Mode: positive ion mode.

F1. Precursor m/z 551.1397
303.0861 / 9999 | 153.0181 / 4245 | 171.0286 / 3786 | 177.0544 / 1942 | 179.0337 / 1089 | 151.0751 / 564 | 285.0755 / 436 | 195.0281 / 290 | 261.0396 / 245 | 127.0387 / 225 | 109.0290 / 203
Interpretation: Ion formula C25H27O14+; adduct and structure open. Class: Flavonoids. Estimated probability 1.00. Eluted at 10.5 min.
Peaks:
  303.0861 C16H15O6+
  285.0755 C16H13O5+
  179.0337 C9H7O4+
  177.0544 C10H9O3+
  171.0286 C7H7O5+
  153.0181 C7H5O4+
  151.0751 C9H11O2+

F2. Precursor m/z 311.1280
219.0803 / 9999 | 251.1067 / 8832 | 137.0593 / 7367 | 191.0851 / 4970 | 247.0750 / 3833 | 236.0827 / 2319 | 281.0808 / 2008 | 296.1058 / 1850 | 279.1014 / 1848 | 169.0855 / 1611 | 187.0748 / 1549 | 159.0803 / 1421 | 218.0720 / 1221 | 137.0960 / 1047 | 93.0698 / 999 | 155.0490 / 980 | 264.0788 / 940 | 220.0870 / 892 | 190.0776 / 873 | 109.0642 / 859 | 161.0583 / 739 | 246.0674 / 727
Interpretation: Ion formula C19H19O4+; adduct and structure open. Estimated probability 1.00. Eluted at 10.5 min.
Peaks:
  281.0808 C17H13O4+ (loss of C2H6)
  279.1014 C18H15O3+ (loss of CH4O)
  251.1067 C17H15O2+ (loss of C2H4O2)
  247.0750 C17H11O2+ (loss of C2H8O2)
  236.0827 C16H12O2+•
  219.0803 C16H11O+ (loss of C3H8O3)
  218.0720 C16H10O+•
  191.0851 C15H11+ (loss of C4H8O4)
  187.0748 C12H11O2+ (loss of C7H8O2)
  169.0855 C9H13O3+ (loss of C10H6O)
  161.0583 C10H9O2+ (loss of C9H10O2)
  159.0803 C11H11O+ (loss of C8H8O3)
  155.0490 C11H7O+ (loss of C8H12O3)
  137.0960 C9H13O+ (loss of C10H6O3)
  137.0593 C8H9O2+ (loss of C11H10O2)
  109.0642 C7H9O+
  93.0698 C7H9+

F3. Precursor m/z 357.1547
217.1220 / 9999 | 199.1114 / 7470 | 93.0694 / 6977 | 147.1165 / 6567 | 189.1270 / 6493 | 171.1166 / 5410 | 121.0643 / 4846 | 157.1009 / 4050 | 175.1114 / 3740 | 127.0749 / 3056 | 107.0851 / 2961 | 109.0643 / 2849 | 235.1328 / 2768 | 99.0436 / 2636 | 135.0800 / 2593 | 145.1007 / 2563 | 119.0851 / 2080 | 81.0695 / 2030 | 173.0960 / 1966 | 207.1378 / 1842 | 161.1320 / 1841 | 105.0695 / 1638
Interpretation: Likely formula C17H24O8 ([M+H]+, ion C17H25O8+). Estimated probability 0.81. Eluted at 10.5 min.
Peaks:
  235.1328 C14H19O3+ (loss of C3H6O5)
  217.1220 C14H17O2+ (loss of C3H8O6)
  207.1378 C13H19O2+ (loss of C4H6O6)
  199.1114 C14H15O+ (loss of C3H10O7)
  189.1270 C13H17O+ (loss of C4H8O7)
  175.1114 C12H15O+ (loss of C5H10O7)
  173.0960 C12H13O+ (loss of C5H12O7)
  171.1166 C13H15+ (loss of C4H10O8)
  161.1320 C12H17+ (loss of C5H8O8)
  157.1009 C12H13+
  147.1165 C11H15+
  145.1007 C11H13+
  135.0800 C9H11O+
  127.0749 C7H11O2+
  121.0643 C8H9O+
  119.0851 C9H11+
  109.0643 C7H9O+
  107.0851 C8H11+
  105.0695 C8H9+
  99.0436 C5H7O2+
  93.0694 C7H9+
  81.0695 C6H9+

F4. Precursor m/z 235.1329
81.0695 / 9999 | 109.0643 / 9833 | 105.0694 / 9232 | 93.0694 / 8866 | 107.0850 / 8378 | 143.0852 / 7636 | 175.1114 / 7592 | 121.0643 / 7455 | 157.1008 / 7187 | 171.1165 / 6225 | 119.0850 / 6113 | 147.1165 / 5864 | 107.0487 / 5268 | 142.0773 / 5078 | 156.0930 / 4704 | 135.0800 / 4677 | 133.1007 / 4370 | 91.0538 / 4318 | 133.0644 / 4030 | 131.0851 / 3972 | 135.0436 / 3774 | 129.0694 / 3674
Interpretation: Ion formula C14H19O3+; adduct and structure open. Estimated probability 1.00. Co-elutes with F3, which gives this ion as a fragment: possibly formed in the source. Eluted at 10.5 min.
Peaks:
  175.1114 C12H15O+ (loss of C2H4O2)
  171.1165 C13H15+ (loss of CH2O2 + H2O)
  157.1008 C12H13+ (loss of C2H6O3)
  156.0930 C12H12+•
  147.1165 C11H15+ (loss of C3H4O3)
  143.0852 C11H11+ (loss of C3H8O3)
  142.0773 C11H10+•
  135.0800 C9H11O+ (loss of C5H8O2)
  135.0436 C8H7O2+ (loss of C6H12O)
  133.1007 C10H13+ (loss of C4H6O3)
  133.0644 C9H9O+ (loss of C5H10O2)
  131.0851 C10H11+ (loss of C4H8O3)
  129.0694 C10H9+ (loss of C4H10O3)
  121.0643 C8H9O+ (loss of C6H10O2)
  119.0850 C9H11+ (loss of C5H8O3)
  109.0643 C7H9O+ (loss of C7H10O2)
  107.0850 C8H11+ (loss of C6H8O3)
  107.0487 C7H7O+ (loss of C7H12O2)
  105.0694 C8H9+ (loss of C6H10O3)
  93.0694 C7H9+ (loss of C7H10O3)
  91.0538 C7H7+ (loss of C7H12O3)
  81.0695 C6H9+ (loss of C8H10O3)

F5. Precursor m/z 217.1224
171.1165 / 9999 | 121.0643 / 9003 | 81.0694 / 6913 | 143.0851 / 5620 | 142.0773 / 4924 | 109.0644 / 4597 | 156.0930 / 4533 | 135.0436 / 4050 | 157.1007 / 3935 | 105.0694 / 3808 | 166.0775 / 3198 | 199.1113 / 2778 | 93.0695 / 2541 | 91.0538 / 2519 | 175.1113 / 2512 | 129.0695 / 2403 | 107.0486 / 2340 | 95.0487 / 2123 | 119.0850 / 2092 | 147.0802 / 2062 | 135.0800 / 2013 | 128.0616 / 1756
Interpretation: Ion formula C14H17O2+; adduct and structure open. Estimated probability 0.99. Eluted at 10.5 min.
Peaks:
  199.1113 C14H15O+ (loss of H2O)
  175.1113 C12H15O+ (loss of C2H2O)
  171.1165 C13H15+ (loss of CH2O2)
  166.0775 C13H10+•
  157.1007 C12H13+ (loss of C2H4O2)
  156.0930 C12H12+•
  147.0802 C10H11O+ (loss of C4H6O)
  143.0851 C11H11+ (loss of C3H6O2)
  142.0773 C11H10+•
  135.0800 C9H11O+ (loss of C5H6O)
  135.0436 C8H7O2+ (loss of C6H10)
  129.0695 C10H9+ (loss of C4H8O2)
  128.0616 C10H8+•
  121.0643 C8H9O+ (loss of C6H8O)
  119.0850 C9H11+ (loss of C5H6O2)
  109.0644 C7H9O+ (loss of C7H8O)
  107.0486 C7H7O+ (loss of C7H10O)
  105.0694 C8H9+ (loss of C6H8O2)
  95.0487 C6H7O+ (loss of C8H10O)
  93.0695 C7H9+ (loss of C7H8O2)
  91.0538 C7H7+ (loss of C7H10O2)
  81.0694 C6H9+ (loss of C8H8O2)

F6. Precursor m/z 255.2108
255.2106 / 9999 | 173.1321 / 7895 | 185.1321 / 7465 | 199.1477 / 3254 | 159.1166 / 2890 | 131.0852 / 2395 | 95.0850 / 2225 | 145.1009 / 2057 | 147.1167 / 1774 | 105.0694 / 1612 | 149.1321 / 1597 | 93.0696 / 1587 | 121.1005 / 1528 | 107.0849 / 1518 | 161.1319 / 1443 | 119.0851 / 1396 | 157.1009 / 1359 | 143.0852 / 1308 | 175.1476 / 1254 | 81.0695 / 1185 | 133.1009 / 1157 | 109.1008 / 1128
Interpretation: Ion formula C19H27+; adduct and structure open. Estimated probability 1.00. Eluted at 10.5 min.
Peaks:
  255.2106 C19H27+ (precursor)
  199.1477 C15H19+ (loss of C4H8)
  185.1321 C14H17+ (loss of C5H10)
  175.1476 C13H19+ (loss of C6H8)
  173.1321 C13H17+ (loss of C6H10)
  161.1319 C12H17+ (loss of C7H10)
  159.1166 C12H15+ (loss of C7H12)
  157.1009 C12H13+ (loss of C7H14)
  149.1321 C11H17+ (loss of C8H10)
  147.1167 C11H15+ (loss of C8H12)
  145.1009 C11H13+ (loss of C8H14)
  143.0852 C11H11+ (loss of C8H16)
  133.1009 C10H13+ (loss of C9H14)
  131.0852 C10H11+ (loss of C9H16)
  121.1005 C9H13+ (loss of C10H14)
  119.0851 C9H11+ (loss of C10H16)
  109.1008 C8H13+ (loss of C11H14)
  107.0849 C8H11+ (loss of C11H16)
  105.0694 C8H9+ (loss of C11H18)
  95.0850 C7H11+ (loss of C12H16)
  93.0696 C7H9+ (loss of C12H18)
  81.0695 C6H9+ (loss of C13H18)

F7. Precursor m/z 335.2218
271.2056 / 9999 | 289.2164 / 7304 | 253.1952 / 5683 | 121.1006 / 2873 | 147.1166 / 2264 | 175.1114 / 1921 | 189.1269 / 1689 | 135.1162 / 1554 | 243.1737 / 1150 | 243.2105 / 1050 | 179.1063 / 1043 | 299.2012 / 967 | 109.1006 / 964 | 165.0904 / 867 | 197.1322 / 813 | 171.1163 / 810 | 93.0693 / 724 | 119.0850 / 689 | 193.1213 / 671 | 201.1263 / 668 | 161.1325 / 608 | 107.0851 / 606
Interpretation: Likely formula C20H30O4 ([M+H]+, ion C20H31O4+). Estimated probability 0.91. Eluted at 10.6 min.
Ranked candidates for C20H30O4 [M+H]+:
  C=CC1(C)CC(O)C2(CCC3C(C)(C(=O)O)CCCC3(C)C2=O)C1 (0.11)
  8alpha-8-Hydroxy-12-oxo-13-abieten-18-oic acid, CC(C)C1=CC2(O)CCC3C(C)(C(=O)O)CCCC3(C)C2CC1=O (0.05)
  CC1C(=O)C23CCC4C(C)(C(=O)O)CCCC4(C)C2(O)CCC1C3 (0.04)
  something else (0.80)
Peaks:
  271.2056 C19H27O+ (loss of CH2O2 + H2O)
  253.1952 C19H25+ (loss of CH6O4)
  243.2105 C18H27+ (loss of C2H4O4)
  243.1737 C17H23O+ (loss of C3H8O3)
  201.1263 C14H17O+ (loss of C6H14O3)
  193.1213 C12H17O2+ (loss of C8H14O2)
  189.1269 C13H17O+ (loss of C7H14O3)
  179.1063 C11H15O2+ (loss of C9H16O2)
  175.1114 C12H15O+ (loss of C8H16O3)
  171.1163 C13H15+ (loss of C7H16O4)
  165.0904 C10H13O2+ (loss of C10H18O2)
  161.1325 C12H17+ (loss of C8H14O4)
  147.1166 C11H15+ (loss of C9H16O4)
  135.1162 C10H15+
  121.1006 C9H13+
  119.0850 C9H11+
  109.1006 C8H13+
  107.0851 C8H11+
  93.0693 C7H9+

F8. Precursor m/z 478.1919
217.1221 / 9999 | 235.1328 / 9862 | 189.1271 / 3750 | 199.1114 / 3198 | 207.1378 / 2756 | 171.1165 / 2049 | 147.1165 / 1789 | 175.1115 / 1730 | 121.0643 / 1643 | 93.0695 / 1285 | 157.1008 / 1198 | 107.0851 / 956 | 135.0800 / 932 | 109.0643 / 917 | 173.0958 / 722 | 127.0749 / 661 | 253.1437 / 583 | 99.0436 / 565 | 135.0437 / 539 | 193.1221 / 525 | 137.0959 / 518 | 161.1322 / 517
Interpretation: Best ion formula, uncertain: C20H32NO12+. Estimated probability 0.73. Eluted at 10.6 min.
Peaks:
  235.1328 C14H19O3+
  217.1221 C14H17O2+
  207.1378 C13H19O2+
  199.1114 C14H15O+
  193.1221 C12H17O2+
  189.1271 C13H17O+
  175.1115 C12H15O+
  173.0958 C12H13O+
  171.1165 C13H15+
  161.1322 C12H17+
  157.1008 C12H13+
  147.1165 C11H15+
  137.0959 C9H13O+
  135.0800 C9H11O+
  135.0437 C8H7O2+
  127.0749 C7H11O2+
  121.0643 C8H9O+
  109.0643 C7H9O+
  107.0851 C8H11+
  99.0436 C5H7O2+
  93.0695 C7H9+

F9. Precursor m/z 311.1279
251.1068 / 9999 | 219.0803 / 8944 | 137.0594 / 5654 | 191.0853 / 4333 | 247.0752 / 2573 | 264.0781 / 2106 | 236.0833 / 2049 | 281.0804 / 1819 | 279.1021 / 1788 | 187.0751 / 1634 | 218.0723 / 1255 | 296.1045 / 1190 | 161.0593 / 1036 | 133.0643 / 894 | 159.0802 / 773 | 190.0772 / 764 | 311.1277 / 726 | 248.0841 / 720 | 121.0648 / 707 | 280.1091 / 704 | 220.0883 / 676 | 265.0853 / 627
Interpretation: Ion formula C19H19O4+; adduct and structure open. Estimated probability 1.00. Eluted at 10.6 min.
Peaks:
  311.1277 C19H19O4+ (precursor)
  281.0804 C17H13O4+ (loss of C2H6)
  265.0853 C17H13O3+ (loss of C2H6O)
  264.0781 C17H12O3+•
  251.1068 C17H15O2+ (loss of C2H4O2)
  247.0752 C17H11O2+ (loss of C2H8O2)
  236.0833 C16H12O2+•
  219.0803 C16H11O+ (loss of C3H8O3)
  218.0723 C16H10O+•
  191.0853 C15H11+ (loss of C4H8O4)
  187.0751 C12H11O2+ (loss of C7H8O2)
  161.0593 C10H9O2+ (loss of C9H10O2)
  159.0802 C11H11O+ (loss of C8H8O3)
  137.0594 C8H9O2+ (loss of C11H10O2)
  133.0643 C9H9O+ (loss of C10H10O3)
  121.0648 C8H9O+ (loss of C11H10O3)

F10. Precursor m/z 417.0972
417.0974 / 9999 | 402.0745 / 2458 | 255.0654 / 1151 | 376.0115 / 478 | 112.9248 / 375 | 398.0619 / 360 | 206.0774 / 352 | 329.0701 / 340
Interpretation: Not annotated. Eluted at 10.6 min.

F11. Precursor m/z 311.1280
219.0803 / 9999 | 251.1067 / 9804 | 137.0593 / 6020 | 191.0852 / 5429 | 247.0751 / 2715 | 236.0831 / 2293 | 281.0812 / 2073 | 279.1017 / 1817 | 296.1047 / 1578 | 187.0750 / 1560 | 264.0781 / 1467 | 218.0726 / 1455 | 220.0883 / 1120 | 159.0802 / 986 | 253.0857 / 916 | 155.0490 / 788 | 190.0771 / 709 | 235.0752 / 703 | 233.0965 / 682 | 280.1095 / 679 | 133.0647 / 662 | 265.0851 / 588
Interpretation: Ion formula C19H19O4+; adduct and structure open. Estimated probability 1.00. Eluted at 10.6 min.
Peaks:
  265.0851 C17H13O3+ (loss of C2H6O)
  264.0781 C17H12O3+•
  253.0857 C16H13O3+ (loss of C3H6O)
  251.1067 C17H15O2+ (loss of C2H4O2)
  247.0751 C17H11O2+ (loss of C2H8O2)
  236.0831 C16H12O2+•
  235.0752 C16H11O2+ (loss of C3H8O2)
  220.0883 C16H12O+•
  219.0803 C16H11O+ (loss of C3H8O3)
  218.0726 C16H10O+•
  191.0852 C15H11+ (loss of C4H8O4)
  187.0750 C12H11O2+ (loss of C7H8O2)
  159.0802 C11H11O+ (loss of C8H8O3)
  155.0490 C11H7O+ (loss of C8H12O3)
  137.0593 C8H9O2+ (loss of C11H10O2)
  133.0647 C9H9O+ (loss of C10H10O3)

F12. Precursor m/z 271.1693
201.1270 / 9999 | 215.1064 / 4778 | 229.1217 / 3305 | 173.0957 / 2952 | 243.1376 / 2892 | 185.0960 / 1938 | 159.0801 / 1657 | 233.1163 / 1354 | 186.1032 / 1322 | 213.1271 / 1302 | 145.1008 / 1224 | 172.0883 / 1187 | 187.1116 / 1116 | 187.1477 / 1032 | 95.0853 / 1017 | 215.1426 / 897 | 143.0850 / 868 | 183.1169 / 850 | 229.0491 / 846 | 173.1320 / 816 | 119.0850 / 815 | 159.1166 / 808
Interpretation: Ion formula C18H23O2+; adduct and structure open. Estimated probability 1.00. Eluted at 10.7 min.
Peaks:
  243.1376 C16H19O2+ (loss of C2H4)
  229.1217 C15H17O2+ (loss of C3H6)
  215.1426 C15H19O+ (loss of C3H4O)
  215.1064 C14H15O2+ (loss of C4H8)
  213.1271 C15H17O+ (loss of C3H6O)
  201.1270 C14H17O+ (loss of C4H6O)
  187.1477 C14H19+ (loss of C4H4O2)
  187.1116 C13H15O+ (loss of C5H8O)
  186.1032 C13H14O+•
  185.0960 C13H13O+ (loss of C5H10O)
  183.1169 C14H15+ (loss of C4H8O2)
  173.1320 C13H17+ (loss of C5H6O2)
  173.0957 C12H13O+ (loss of C6H10O)
  172.0883 C12H12O+•
  159.1166 C12H15+ (loss of C6H8O2)
  159.0801 C11H11O+ (loss of C7H12O)
  145.1008 C11H13+ (loss of C7H10O2)
  143.0850 C11H11+ (loss of C7H12O2)
  119.0850 C9H11+ (loss of C9H12O2)
  95.0853 C7H11+ (loss of C11H12O2)

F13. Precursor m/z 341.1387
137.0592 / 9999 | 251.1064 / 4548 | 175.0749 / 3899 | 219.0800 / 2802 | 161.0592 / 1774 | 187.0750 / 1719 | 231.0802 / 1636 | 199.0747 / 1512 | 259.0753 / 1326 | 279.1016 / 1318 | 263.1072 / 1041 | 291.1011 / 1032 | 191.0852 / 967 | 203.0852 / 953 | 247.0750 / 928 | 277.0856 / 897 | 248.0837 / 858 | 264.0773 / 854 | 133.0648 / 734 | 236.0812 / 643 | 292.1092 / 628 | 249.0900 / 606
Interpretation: Ion formula C20H21O5+; adduct and structure open. Estimated probability 1.00. Eluted at 10.7 min.
Ranked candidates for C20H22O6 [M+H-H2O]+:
  Dehydrodiconiferyl alcohol, COc1cc(C2Oc3c(OC)cc(C=CCO)cc3C2CO)ccc1O (0.10)
  COc1cc(C2Oc3cc(C=CCO)cc(OC)c3C2CO)ccc1O (0.03)
  something else (0.87)
Peaks:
  291.1011 C19H15O3+ (loss of CH6O2)
  279.1016 C18H15O3+ (loss of C2H6O2)
  277.0856 C18H13O3+ (loss of C2H8O2)
  259.0753 C18H11O2+ (loss of C2H10O3)
  251.1064 C17H15O2+ (loss of C3H6O3)
  249.0900 C17H13O2+ (loss of C3H8O3)
  247.0750 C17H11O2+ (loss of C3H10O3)
  231.0802 C17H11O+ (loss of C3H10O4)
  219.0800 C16H11O+ (loss of C4H10O4)
  203.0852 C16H11+ (loss of C4H10O5)
  199.0747 C13H11O2+ (loss of C7H10O3)
  191.0852 C15H11+ (loss of C5H10O5)
  187.0750 C12H11O2+ (loss of C8H10O3)
  175.0749 C11H11O2+ (loss of C9H10O3)
  161.0592 C10H9O2+ (loss of C10H12O3)
  137.0592 C8H9O2+
  133.0648 C9H9O+

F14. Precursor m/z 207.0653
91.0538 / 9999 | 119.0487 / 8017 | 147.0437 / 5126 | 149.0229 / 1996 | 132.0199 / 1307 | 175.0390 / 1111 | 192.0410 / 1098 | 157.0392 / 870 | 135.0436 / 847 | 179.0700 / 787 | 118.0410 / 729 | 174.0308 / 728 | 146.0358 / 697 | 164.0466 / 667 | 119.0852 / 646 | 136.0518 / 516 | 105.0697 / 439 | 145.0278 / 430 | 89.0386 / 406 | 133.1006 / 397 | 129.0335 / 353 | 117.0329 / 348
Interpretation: Ion formula C11H11O4+; adduct and structure open. Class: Cinnamic acids and derivatives. Estimated probability 1.00. Eluted at 10.7 min.
Peaks:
  192.0410 C10H8O4+•
  179.0700 C10H11O3+ (loss of CO)
  175.0390 C10H7O3+ (loss of CH4O)
  149.0229 C8H5O3+ (loss of C3H6O)
  147.0437 C9H7O2+ (loss of C2H4O2)
  145.0278 C9H5O2+ (loss of C2H6O2)
  135.0436 C8H7O2+ (loss of C3H4O2)
  119.0852 C9H11+ (loss of C2O4)
  119.0487 C8H7O+ (loss of C3H4O3)
  105.0697 C8H9+ (loss of C3H2O4)
  91.0538 C7H7+ (loss of C4H4O4)
  89.0386 C7H5+ (loss of C4H6O4)

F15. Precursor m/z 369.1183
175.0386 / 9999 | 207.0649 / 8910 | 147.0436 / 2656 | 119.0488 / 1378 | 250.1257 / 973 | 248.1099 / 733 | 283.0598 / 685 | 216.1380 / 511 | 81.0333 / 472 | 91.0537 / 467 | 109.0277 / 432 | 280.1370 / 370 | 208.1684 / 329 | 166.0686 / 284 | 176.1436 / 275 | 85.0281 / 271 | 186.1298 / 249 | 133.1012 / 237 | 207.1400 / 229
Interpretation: Ion formula C17H21O9+; adduct and structure open. Class: Cinnamic acids and derivatives. Estimated probability 1.00. Eluted at 10.7 min.
Peaks:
  283.0598 C16H11O5+ (loss of CH10O4)
  207.0649 C11H11O4+ (loss of C6H10O5)
  175.0386 C10H7O3+ (loss of C7H14O6)
  147.0436 C9H7O2+
  119.0488 C8H7O+
  109.0277 C6H5O2+
  91.0537 C7H7+
  81.0333 C5H5O+

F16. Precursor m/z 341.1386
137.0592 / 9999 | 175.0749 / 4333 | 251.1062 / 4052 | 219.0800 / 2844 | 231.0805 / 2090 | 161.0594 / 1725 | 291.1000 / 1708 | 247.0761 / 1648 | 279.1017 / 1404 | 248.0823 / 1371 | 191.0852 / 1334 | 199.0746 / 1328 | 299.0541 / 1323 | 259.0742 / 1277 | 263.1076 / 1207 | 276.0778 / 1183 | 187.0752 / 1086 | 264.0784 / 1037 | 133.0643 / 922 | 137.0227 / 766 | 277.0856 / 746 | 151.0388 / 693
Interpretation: Ion formula C20H21O5+; adduct and structure open. Estimated probability 1.00. Eluted at 10.8 min.
Ranked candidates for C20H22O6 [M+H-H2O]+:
  Dehydrodiconiferyl alcohol, COc1cc(C2Oc3c(OC)cc(C=CCO)cc3C2CO)ccc1O (0.09)
  COc1cc(C2Oc3cc(C=CCO)cc(OC)c3C2CO)ccc1O (0.03)
  something else (0.88)
Peaks:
  291.1000 C19H15O3+ (loss of CH6O2)
  277.0856 C18H13O3+ (loss of C2H8O2)
  276.0778 C18H12O3+•
  259.0742 C18H11O2+ (loss of C2H10O3)
  251.1062 C17H15O2+ (loss of C3H6O3)
  248.0823 C17H12O2+•
  231.0805 C17H11O+ (loss of C3H10O4)
  219.0800 C16H11O+ (loss of C4H10O4)
  199.0746 C13H11O2+ (loss of C7H10O3)
  191.0852 C15H11+ (loss of C5H10O5)
  187.0752 C12H11O2+ (loss of C8H10O3)
  175.0749 C11H11O2+ (loss of C9H10O3)
  161.0594 C10H9O2+ (loss of C10H12O3)
  151.0388 C8H7O3+ (loss of C12H14O2)
  137.0592 C8H9O2+
  137.0227 C7H5O3+
  133.0643 C9H9O+

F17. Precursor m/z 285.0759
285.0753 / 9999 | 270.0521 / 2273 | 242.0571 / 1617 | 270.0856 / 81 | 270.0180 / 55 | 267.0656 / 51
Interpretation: Ion formula C16H13O5+; adduct and structure open. Estimated probability 1.00. Eluted at 10.8 min.
Peaks:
  285.0753 C16H13O5+ (precursor)
  270.0521 C15H10O5+•
  242.0571 C14H10O4+•

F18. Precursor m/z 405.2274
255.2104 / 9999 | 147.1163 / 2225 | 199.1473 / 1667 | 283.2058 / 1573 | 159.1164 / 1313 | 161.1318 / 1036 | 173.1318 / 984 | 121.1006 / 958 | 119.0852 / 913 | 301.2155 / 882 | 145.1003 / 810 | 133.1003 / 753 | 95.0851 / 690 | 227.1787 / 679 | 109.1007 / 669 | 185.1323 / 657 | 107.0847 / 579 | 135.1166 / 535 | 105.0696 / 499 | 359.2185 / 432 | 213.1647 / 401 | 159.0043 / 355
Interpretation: Ion formula C23H33O6+; adduct and structure open. Class: Prenol lipids. Estimated probability 0.99. Eluted at 11.0 min.
Peaks:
  301.2155 C20H29O2+ (loss of C3H4O4)
  255.2104 C19H27+ (loss of C4H6O6)
  227.1787 C17H23+ (loss of C6H10O6)
  199.1473 C15H19+
  185.1323 C14H17+
  173.1318 C13H17+
  161.1318 C12H17+
  159.1164 C12H15+
  147.1163 C11H15+
  145.1003 C11H13+
  135.1166 C10H15+
  133.1003 C10H13+
  121.1006 C9H13+
  119.0852 C9H11+
  109.1007 C8H13+
  107.0847 C8H11+
  105.0696 C8H9+
  95.0851 C7H11+

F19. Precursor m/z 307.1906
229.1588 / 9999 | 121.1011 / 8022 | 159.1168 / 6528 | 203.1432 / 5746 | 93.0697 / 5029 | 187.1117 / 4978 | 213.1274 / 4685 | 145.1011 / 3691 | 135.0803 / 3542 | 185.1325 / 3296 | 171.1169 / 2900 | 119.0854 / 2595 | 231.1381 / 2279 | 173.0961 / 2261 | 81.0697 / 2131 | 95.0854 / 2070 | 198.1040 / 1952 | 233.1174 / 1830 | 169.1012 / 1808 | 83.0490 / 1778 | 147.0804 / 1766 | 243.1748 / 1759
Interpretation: Ion formula C18H27O4+; adduct and structure open. Estimated probability 1.00. Eluted at 11.0 min.
Peaks:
  233.1174 C14H17O3+ (loss of C4H10O)
  231.1381 C15H19O2+ (loss of C3H8O2)
  229.1588 C16H21O+ (loss of C2H6O3)
  213.1274 C15H17O+ (loss of C3H10O3)
  203.1432 C14H19O+ (loss of C4H8O3)
  187.1117 C13H15O+ (loss of C5H12O3)
  185.1325 C14H17+ (loss of C4H10O4)
  173.0961 C12H13O+ (loss of C6H14O3)
  171.1169 C13H15+ (loss of C5H12O4)
  159.1168 C12H15+ (loss of C6H12O4)
  147.0804 C10H11O+ (loss of C8H16O3)
  145.1011 C11H13+ (loss of C7H14O4)
  135.0803 C9H11O+ (loss of C9H16O3)
  121.1011 C9H13+ (loss of C9H14O4)
  119.0854 C9H11+ (loss of C9H16O4)
  95.0854 C7H11+
  93.0697 C7H9+
  83.0490 C5H7O+
  81.0697 C6H9+

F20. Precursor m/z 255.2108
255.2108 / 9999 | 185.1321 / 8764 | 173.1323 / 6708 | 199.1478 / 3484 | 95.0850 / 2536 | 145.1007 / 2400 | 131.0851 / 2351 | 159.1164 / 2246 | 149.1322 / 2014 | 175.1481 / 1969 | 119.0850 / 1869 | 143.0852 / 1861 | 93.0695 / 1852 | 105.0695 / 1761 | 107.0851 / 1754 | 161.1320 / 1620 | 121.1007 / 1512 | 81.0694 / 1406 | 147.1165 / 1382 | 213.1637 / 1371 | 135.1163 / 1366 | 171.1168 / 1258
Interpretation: Ion formula C19H27+; adduct and structure open. Estimated probability 1.00. Eluted at 11.0 min.
Peaks:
  255.2108 C19H27+ (precursor)
  213.1637 C16H21+ (loss of C3H6)
  199.1478 C15H19+ (loss of C4H8)
  185.1321 C14H17+ (loss of C5H10)
  175.1481 C13H19+ (loss of C6H8)
  173.1323 C13H17+ (loss of C6H10)
  171.1168 C13H15+ (loss of C6H12)
  161.1320 C12H17+ (loss of C7H10)
  159.1164 C12H15+ (loss of C7H12)
  149.1322 C11H17+ (loss of C8H10)
  147.1165 C11H15+ (loss of C8H12)
  145.1007 C11H13+ (loss of C8H14)
  143.0852 C11H11+ (loss of C8H16)
  135.1163 C10H15+ (loss of C9H12)
  131.0851 C10H11+ (loss of C9H16)
  121.1007 C9H13+ (loss of C10H14)
  119.0850 C9H11+ (loss of C10H16)
  107.0851 C8H11+ (loss of C11H16)
  105.0695 C8H9+ (loss of C11H18)
  95.0850 C7H11+ (loss of C12H16)
  93.0695 C7H9+ (loss of C12H18)
  81.0694 C6H9+ (loss of C13H18)

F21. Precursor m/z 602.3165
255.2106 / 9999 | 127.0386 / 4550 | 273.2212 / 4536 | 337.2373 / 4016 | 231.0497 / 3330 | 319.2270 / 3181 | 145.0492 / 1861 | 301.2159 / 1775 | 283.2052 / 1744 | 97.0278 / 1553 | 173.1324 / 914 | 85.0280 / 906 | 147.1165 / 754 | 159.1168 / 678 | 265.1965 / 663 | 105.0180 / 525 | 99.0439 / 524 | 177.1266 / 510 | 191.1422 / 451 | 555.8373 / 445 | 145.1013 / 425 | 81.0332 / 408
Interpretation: Likely formula C29H44O12 ([M+NH4]+, ion C29H48NO12+). Estimated probability 0.95. Eluted at 11.0 min.
Peaks:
  301.2159 C20H29O2+
  283.2052 C20H27O+
  273.2212 C19H29O+
  255.2106 C19H27+
  231.0497 C9H11O7+
  191.1422 C13H19O+
  177.1266 C12H17O+
  173.1324 C13H17+
  159.1168 C12H15+
  147.1165 C11H15+
  145.1013 C11H13+
  145.0492 C6H9O4+
  127.0386 C6H7O3+
  105.0180 C3H5O4+
  99.0439 C5H7O2+
  97.0278 C5H5O2+
  85.0280 C4H5O2+
  81.0332 C5H5O+

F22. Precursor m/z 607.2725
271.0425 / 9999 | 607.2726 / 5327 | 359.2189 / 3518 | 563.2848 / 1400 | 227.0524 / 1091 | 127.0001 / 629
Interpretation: Ion formula C29H44NaO12+; adduct and structure open. Class: Prenol lipids. Estimated probability 0.98. Eluted at 11.0 min.
Peaks:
  607.2726 C29H44NaO12+ (precursor)
  359.2189 C20H32NaO4+
  271.0425 C9H12NaO8+
  227.0524 C8H12NaO6+
  127.0001 C3H4NaO4+

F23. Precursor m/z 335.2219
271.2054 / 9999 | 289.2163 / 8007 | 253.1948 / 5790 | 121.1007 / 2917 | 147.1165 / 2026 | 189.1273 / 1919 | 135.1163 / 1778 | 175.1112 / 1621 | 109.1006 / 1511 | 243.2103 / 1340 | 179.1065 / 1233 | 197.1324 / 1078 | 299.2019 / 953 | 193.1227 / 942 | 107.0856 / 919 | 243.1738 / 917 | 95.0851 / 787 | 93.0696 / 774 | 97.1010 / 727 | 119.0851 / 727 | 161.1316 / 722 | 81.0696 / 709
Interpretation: Likely formula C20H30O4 ([M+H]+, ion C20H31O4+). Estimated probability 0.91. Eluted at 11.0 min.
Ranked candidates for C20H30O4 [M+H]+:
  C=CC1(C)CC(O)C2(CCC3C(C)(C(=O)O)CCCC3(C)C2=O)C1 (0.05)
  8alpha-8-Hydroxy-12-oxo-13-abieten-18-oic acid, CC(C)C1=CC2(O)CCC3C(C)(C(=O)O)CCCC3(C)C2CC1=O (0.05)
  CC1C(=O)C23CCC4C(C)(C(=O)O)CCCC4(C)C2(O)CCC1C3 (0.04)
  something else (0.86)
Peaks:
  271.2054 C19H27O+ (loss of CH2O2 + H2O)
  253.1948 C19H25+ (loss of CH6O4)
  243.2103 C18H27+ (loss of C2H4O4)
  243.1738 C17H23O+ (loss of C3H8O3)
  189.1273 C13H17O+ (loss of C7H14O3)
  179.1065 C11H15O2+ (loss of C9H16O2)
  175.1112 C12H15O+ (loss of C8H16O3)
  161.1316 C12H17+ (loss of C8H14O4)
  147.1165 C11H15+ (loss of C9H16O4)
  135.1163 C10H15+
  121.1007 C9H13+
  119.0851 C9H11+
  109.1006 C8H13+
  107.0856 C8H11+
  97.1010 C7H13+
  95.0851 C7H11+
  93.0696 C7H9+
  81.0696 C6H9+

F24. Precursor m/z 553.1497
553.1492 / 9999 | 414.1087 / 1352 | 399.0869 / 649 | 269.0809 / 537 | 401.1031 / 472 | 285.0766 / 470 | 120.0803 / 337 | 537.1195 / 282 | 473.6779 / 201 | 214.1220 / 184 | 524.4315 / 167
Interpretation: Unknown. Eluted at 11.1 min.

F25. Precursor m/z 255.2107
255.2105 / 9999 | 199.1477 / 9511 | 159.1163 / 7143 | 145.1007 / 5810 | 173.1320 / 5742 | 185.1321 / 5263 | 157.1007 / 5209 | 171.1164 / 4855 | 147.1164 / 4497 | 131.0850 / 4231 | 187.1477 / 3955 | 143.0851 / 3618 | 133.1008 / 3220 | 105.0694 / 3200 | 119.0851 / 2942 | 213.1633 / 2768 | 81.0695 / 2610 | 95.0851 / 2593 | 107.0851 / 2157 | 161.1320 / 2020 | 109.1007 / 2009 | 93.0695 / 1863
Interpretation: Ion formula C19H27+; adduct and structure open. Estimated probability 1.00. Eluted at 11.1 min.
Peaks:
  255.2105 C19H27+ (precursor)
  213.1633 C16H21+ (loss of C3H6)
  199.1477 C15H19+ (loss of C4H8)
  187.1477 C14H19+ (loss of C5H8)
  185.1321 C14H17+ (loss of C5H10)
  173.1320 C13H17+ (loss of C6H10)
  171.1164 C13H15+ (loss of C6H12)
  161.1320 C12H17+ (loss of C7H10)
  159.1163 C12H15+ (loss of C7H12)
  157.1007 C12H13+ (loss of C7H14)
  147.1164 C11H15+ (loss of C8H12)
  145.1007 C11H13+ (loss of C8H14)
  143.0851 C11H11+ (loss of C8H16)
  133.1008 C10H13+ (loss of C9H14)
  131.0850 C10H11+ (loss of C9H16)
  119.0851 C9H11+ (loss of C10H16)
  109.1007 C8H13+ (loss of C11H14)
  107.0851 C8H11+ (loss of C11H16)
  105.0694 C8H9+ (loss of C11H18)
  95.0851 C7H11+ (loss of C12H16)
  93.0695 C7H9+ (loss of C12H18)
  81.0695 C6H9+ (loss of C13H18)

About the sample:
Organism or sample type: Sorghum bicolor
MS platform: Orbitrap Fusion
Preparation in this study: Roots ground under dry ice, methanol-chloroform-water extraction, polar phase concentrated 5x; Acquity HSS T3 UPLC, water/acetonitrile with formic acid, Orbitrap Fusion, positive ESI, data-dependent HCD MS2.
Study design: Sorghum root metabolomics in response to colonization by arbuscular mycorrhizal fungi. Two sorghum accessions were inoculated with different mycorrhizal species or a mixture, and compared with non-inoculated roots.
Material: root
Method: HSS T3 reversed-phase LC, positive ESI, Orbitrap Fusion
Strain: accession PI29
Title: Sorghum Root Metabolomics
Accession: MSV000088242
